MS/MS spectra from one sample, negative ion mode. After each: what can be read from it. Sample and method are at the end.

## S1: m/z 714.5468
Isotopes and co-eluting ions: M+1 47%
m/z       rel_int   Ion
60.9408   2
78.9581   5
140.0112  6
196.0380  4
253.2171  3
267.2336  100       C17H31O2-
267.2653  4
281.2488  16
295.2633  7
464.3148  4
Annotation: Likely formula C40H78NO7P ([M-H]-, ion C40H77NO7P-). Eluted at 11.7 min.

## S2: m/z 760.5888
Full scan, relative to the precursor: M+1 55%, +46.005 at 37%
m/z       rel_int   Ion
78.9581   15
160.8419  14
168.0423  13
224.0689  6
241.2170  12
255.2334  100       C16H31O2-
269.2492  96        C17H33O2-
283.2649  54        C18H35O2-
297.2807  34        C19H37O2-
311.2965  7         C20H39O2-
Annotation: Likely formula C42H84NO8P ([M-H]-, ion C42H83NO8P-). Eluted at 11.7 min.

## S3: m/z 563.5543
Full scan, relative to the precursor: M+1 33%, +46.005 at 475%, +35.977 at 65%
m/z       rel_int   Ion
101.0708  3
215.2060  47
215.2308  4
254.2489  14
282.2814  14        C18H36NO-
296.2931  3
297.2918  99        C18H37N2O-
325.2805  6
325.3232  100       C20H41N2O-
563.5526  83        precursor
Annotation: Likely formula C36H72N2O2 ([M-H]-, ion C36H71N2O2-). Eluted at 11.7 min.
Possible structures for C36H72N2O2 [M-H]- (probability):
- N-[2-(hexadecanoylamino)ethyl]octadecanamide, CCCCCCCCCCCCCCCCCC(=O)NCCNC(=O)CCCCCCCCCCCCCCC, p=46%
- something else, p=54%

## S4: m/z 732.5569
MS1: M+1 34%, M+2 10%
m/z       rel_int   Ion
60.9369   6
78.9581   6
140.0109  2
255.2336  29        C16H31O2-
259.8304  3
269.2491  100       C17H33O2-
283.2646  35        C18H35O2-
297.2795  4
702.1410  4
732.5622  3         precursor
Annotation: Likely formula C40H80NO8P ([M-H]-, ion C40H79NO8P-). Class: Glycerophospholipids. Eluted at 11.8 min.

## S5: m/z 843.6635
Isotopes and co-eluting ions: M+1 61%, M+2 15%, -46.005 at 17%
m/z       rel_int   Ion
59.0128   36
60.9400   13
71.0128   12
78.9581   100
89.0234   29
101.0237  13
113.0237  12
168.0425  79        C8H8O4-•
436.3802  10        C27H50NO3-
783.6415  46        C45H88N2O6P- (loss of C2H4O2)
Annotation: Fragments are those of a sphingomyelin. Mass fits SM 41:2;O2, C46H91N2O6P, as [M+HCOO]-. Eluted at 11.8 min.

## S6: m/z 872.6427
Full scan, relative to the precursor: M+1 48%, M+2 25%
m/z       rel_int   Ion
60.9418   20
168.0427  9
279.2335  100       C18H31O2-
307.2653  13        C20H35O2-
309.2791  9
325.3112  38
337.3093  10
701.4554  12
812.6181  9         C46H87NO8P- (loss of C2H4O2)
828.4057  8
Annotation: phosphatidylcholine; PC 18:2_21:0; C47H90NO8P; [M+HCOO]-. Eluted at 11.8 min.

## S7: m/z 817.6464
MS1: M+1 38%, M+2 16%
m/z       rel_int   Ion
59.0128   21
60.9387   11
60.9421   11
71.0128   14
78.9580   100
89.0234   24
168.0428  77        C8H8O4-•
410.3630  8
411.3692  9
757.6238  55        C43H86N2O6P- (loss of C2H4O2)
Annotation: SM 39:1;O2, C44H89N2O6P, [M+HCOO]-; sphingomyelin by its class-specific fragments. Sum composition; the individual chains are not resolved. Eluted at 11.9 min.

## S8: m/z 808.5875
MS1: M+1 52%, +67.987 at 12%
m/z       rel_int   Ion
60.9427   14
78.9582   31
140.0109  12
162.8381  27
164.8356  72
168.0430  13        C4H11NO4P-
255.2356  13
281.2506  20        C18H33O2-
303.2333  100       C20H31O2-
325.3116  71        C21H41O2-
Annotation: Tentative composition C46H83NO8P-. Eluted at 11.9 min.

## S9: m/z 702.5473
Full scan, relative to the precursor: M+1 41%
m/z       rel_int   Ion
60.9421   3
78.9579   5
140.0115  2
255.2334  100       C16H31O2-
267.2693  3
269.2489  3
283.2657  4         C18H35O2-
284.2681  2
446.3044  3
464.3170  3
Annotation: Likely formula C39H78NO7P ([M-H]-, ion C39H77NO7P-). Eluted at 11.9 min.

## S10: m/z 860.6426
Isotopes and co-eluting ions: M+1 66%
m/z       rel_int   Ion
60.9427   8
78.9581   11
168.0423  6
255.2333  100       C16H31O2-
281.2493  13        C18H33O2-
283.2648  8         C18H35O2-
309.2815  13        C20H37O2-
311.2969  6         C20H39O2-
337.3120  43        C22H41O2-
800.6266  6
Annotation: Lipid PC 38:1 (C46H90NO8P, [M+HCOO]-); chains and positions are not fixed. Eluted at 12.0 min.

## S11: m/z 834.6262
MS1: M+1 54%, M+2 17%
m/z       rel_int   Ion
60.9410   7
78.9581   16
152.9949  17
168.0432  5         C4H11NO4P-
255.2334  100       C16H31O2-
283.2648  66        C18H35O2-
311.2959  35        C20H39O2-
419.2605  4         C28H35O3-
701.4835  7
774.6041  8         C43H85NO8P- (loss of C2H4O2)
Annotation: [M+HCOO]- of PC 36:0, C44H88NO8P (rule-based lipid annotation). Sum composition; the individual chains are not resolved. Eluted at 12.0 min.

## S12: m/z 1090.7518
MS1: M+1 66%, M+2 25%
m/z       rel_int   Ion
78.9582   25
168.0432  17        C4H11NO4P-
224.0699  12        C7H15NO5P-
283.2430  63
327.2336  100       C22H31O2-
360.0663  12        C17H15NO6P-
495.4224  96        C34H55O2-
702.6682  21
730.8330  15
808.0901  14
Annotation: Lipid PC 56:12 (C64H104NO8P, [M+HCOO]-); chains and positions are not fixed. Eluted at 12.1 min.

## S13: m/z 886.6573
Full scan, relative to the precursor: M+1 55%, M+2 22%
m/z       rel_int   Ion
78.9583   7
255.2324  6
279.2336  100       C18H31O2-
281.2485  20
319.3110  5
337.3127  8         C22H41O2-
339.3275  43        C22H43O2-
564.4035  6
702.6234  10        C48H80NO2- (loss of CH13O8P)
826.6390  9         C47H89NO8P- (loss of C2H4O2)
Annotation: [M+HCOO]- of PC 18:2_22:0, C48H92NO8P (rule-based lipid annotation). Double-bond positions are not determined. Eluted at 12.1 min.

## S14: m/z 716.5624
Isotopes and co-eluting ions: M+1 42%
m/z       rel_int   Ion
60.9420   3
78.9582   5
140.0114  4
196.0387  2
255.2331  13        C16H31O2-
269.2492  100       C17H33O2-
281.2520  2
464.3136  5
701.8262  2
716.5646  3         precursor
Annotation: Likely formula C40H80NO7P ([M-H]-, ion C40H79NO7P-). Eluted at 12.2 min.

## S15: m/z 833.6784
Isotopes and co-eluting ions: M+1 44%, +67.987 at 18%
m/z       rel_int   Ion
60.9431   10
78.9581   100
152.9956  14
168.0425  82        C8H8O4-•
282.2535  5
283.2642  24
419.2568  5
605.5654  4
702.1469  6
773.6550  49        C44H90N2O6P- (loss of C2H4O2)
Annotation: Lipid: SM 40:0;O2 (C45H93N2O6P, [M+HCOO]-). Eluted at 12.4 min.

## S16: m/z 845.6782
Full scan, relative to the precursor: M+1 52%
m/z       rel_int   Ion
59.0129   16
60.9434   13
71.0129   12
78.9581   100
89.0233   14
165.9344  5
168.0426  93        C8H8O4-•
282.0304  5
702.5346  10
785.6569  62        C45H90N2O6P- (loss of C2H4O2)
Annotation: sphingomyelin; SM 41:1;O2; C46H93N2O6P; [M+HCOO]-. Sum composition; the individual chains are not resolved. Eluted at 12.5 min.

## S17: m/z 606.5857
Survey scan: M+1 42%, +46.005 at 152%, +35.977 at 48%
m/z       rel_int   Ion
215.1555  35
215.1817  20        C16H23-
237.2229  29        C16H29O-
263.2393  15        C18H31O-
307.3018  31        C21H39O-
324.3276  15        C21H42NO-
350.3438  100       C23H44NO-
364.3594  14        C24H46NO-
378.3761  15        C25H48NO-
606.5867  35        precursor
Annotation: Likely formula C39H77NO3 ([M-H]-, ion C39H76NO3-). Eluted at 12.5 min.

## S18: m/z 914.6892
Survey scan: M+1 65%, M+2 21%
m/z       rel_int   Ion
78.9583   4
94.9877   2
112.9853  3
168.0424  3
224.0699  3
281.2491  100       C18H33O2-
310.2676  2
365.3433  35        C24H45O2-
701.0372  3
854.6588  4
Annotation: Likely formula C50H96NO8P ([M+HCOO]-, ion C51H97NO10P-). Class: Glycerophospholipids. Eluted at 12.5 min.

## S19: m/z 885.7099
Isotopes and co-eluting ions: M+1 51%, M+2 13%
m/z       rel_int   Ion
64.9672   5
78.9580   100
81.0091   5         C3HN2O-
101.0236  5
168.0424  64
416.2763  5
437.2444  5         C19H38N2O7P-
702.0016  10
741.7177  6
825.6888  44        C48H94N2O6P- (loss of C2H4O2)
Annotation: [M+HCOO]- of SM 44:2;O2, C49H97N2O6P (rule-based lipid annotation). Eluted at 12.6 min.

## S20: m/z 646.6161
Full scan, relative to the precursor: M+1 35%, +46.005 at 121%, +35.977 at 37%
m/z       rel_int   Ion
219.0844  12
237.2225  36        C16H29O-
263.2379  18
347.3330  18        C24H43O-
364.3581  13
365.3435  13        C24H45O2-
390.3747  100       C26H48NO-
406.3674  9
598.5900  8
646.6158  40        precursor
Annotation: Ion formula C42H80NO3-; adduct and structure open. Eluted at 12.7 min.

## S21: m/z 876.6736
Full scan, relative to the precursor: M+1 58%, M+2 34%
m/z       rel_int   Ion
60.9441   20
61.9875   19
78.9578   13
89.0233   18
119.0342  12
241.2168  13
255.2334  100       C16H31O2-
353.3457  45
701.4750  19
816.6469  14
Annotation: Lipid: PC 16:0_23:0 (C47H94NO8P, [M+HCOO]-). Eluted at 12.9 min.

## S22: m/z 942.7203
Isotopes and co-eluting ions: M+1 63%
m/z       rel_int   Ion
78.9585   5         O3P-
168.0430  5         C4H11NO4P-
239.2286  4
255.2332  5         C16H31O2-
281.2491  100       C18H33O2-
309.2821  5         C20H37O2-
393.3753  37        C26H49O2-
431.9089  5
701.6957  7         C44H94O3P-
882.7013  6         C51H97NO8P- (loss of C2H4O2)
Annotation: Lipid: PC 18:1_26:1 (C52H100NO8P, [M+HCOO]-). Eluted at 13.0 min.

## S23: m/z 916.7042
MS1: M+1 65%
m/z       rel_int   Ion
78.9579   9
255.2338  63        C16H31O2-
281.2489  100       C18H33O2-
283.2649  10        C18H35O2-
301.7030  21
365.3455  12
367.3563  20
393.3735  33
702.0156  11
856.6740  11
Annotation: Likely formula C50H98NO8P ([M+HCOO]-, ion C51H99NO10P-). Eluted at 13.1 min.

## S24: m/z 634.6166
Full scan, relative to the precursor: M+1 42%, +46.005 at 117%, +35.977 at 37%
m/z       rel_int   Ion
60.9441   10
237.2229  27        C16H29O-
263.2374  23
335.3333  28        C23H43O-
352.3600  24        C23H46NO-
353.3440  14        C23H45O2-
378.3745  100       C25H48NO-
394.3716  13        C25H48NO2-
586.5973  8         C40H76NO- (loss of CH4O2)
634.6157  45        precursor
Annotation: Likely formula C41H81NO3 ([M-H]-, ion C41H80NO3-). Eluted at 13.1 min.

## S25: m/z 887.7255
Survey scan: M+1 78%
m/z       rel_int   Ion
69.9073   24
78.9580   100
111.9662  26
138.1669  31
168.0429  63        C4H11NO4P-
323.3298  23
538.9277  29
600.4952  26
701.9415  47
827.7007  50
Annotation: [M+HCOO]- of SM 44:1;O2, C49H99N2O6P (rule-based lipid annotation). Eluted at 13.3 min.

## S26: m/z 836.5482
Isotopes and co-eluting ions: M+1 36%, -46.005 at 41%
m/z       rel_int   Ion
60.9441   34
78.9583   16
139.9522  9
152.9959  55        C3H6O5P-
283.2647  100       C18H35O2-
419.2601  16        C28H35O3-
596.4865  15
701.8889  13
702.0054  13
Annotation: Ion formula C46H79NO10P-; adduct and structure open. Eluted at 13.3 min.

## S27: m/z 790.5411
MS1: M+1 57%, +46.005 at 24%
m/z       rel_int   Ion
60.9412   75
60.9442   80
140.0112  45        C6H4O4-•
210.2351  44
255.2337  100       C16H31O2-
281.2491  47        C18H33O2-
283.2667  77
300.9575  55
327.2333  88        C22H31O2-
702.1534  64
Annotation: Fragments are those of a phosphatidylethanolamine. Mass fits PE 18:0_22:6, C45H78NO8P, as [M-H]-. Eluted at 15.1 min.

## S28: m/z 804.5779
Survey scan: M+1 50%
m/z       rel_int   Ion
60.0807   8
82.9617   9
112.8605  9
128.8783  8
147.8754  8
218.1548  50
255.2340  64        C16H31O2-
281.2495  100       C18H33O2-
Annotation: Lipid PC 34:1 (C42H82NO8P, [M+HCOO]-); chains and positions are not fixed. Eluted at 18.2 min.

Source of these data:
Organism: Danio rerio
Acquired on: Thermo Q Exactive HF-X Orbitrap
Study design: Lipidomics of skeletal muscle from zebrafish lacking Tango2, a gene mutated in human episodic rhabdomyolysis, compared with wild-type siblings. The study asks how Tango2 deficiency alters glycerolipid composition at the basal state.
Time: 4 weeks
Material: muscle
Genotype: tango2 mutant
Method: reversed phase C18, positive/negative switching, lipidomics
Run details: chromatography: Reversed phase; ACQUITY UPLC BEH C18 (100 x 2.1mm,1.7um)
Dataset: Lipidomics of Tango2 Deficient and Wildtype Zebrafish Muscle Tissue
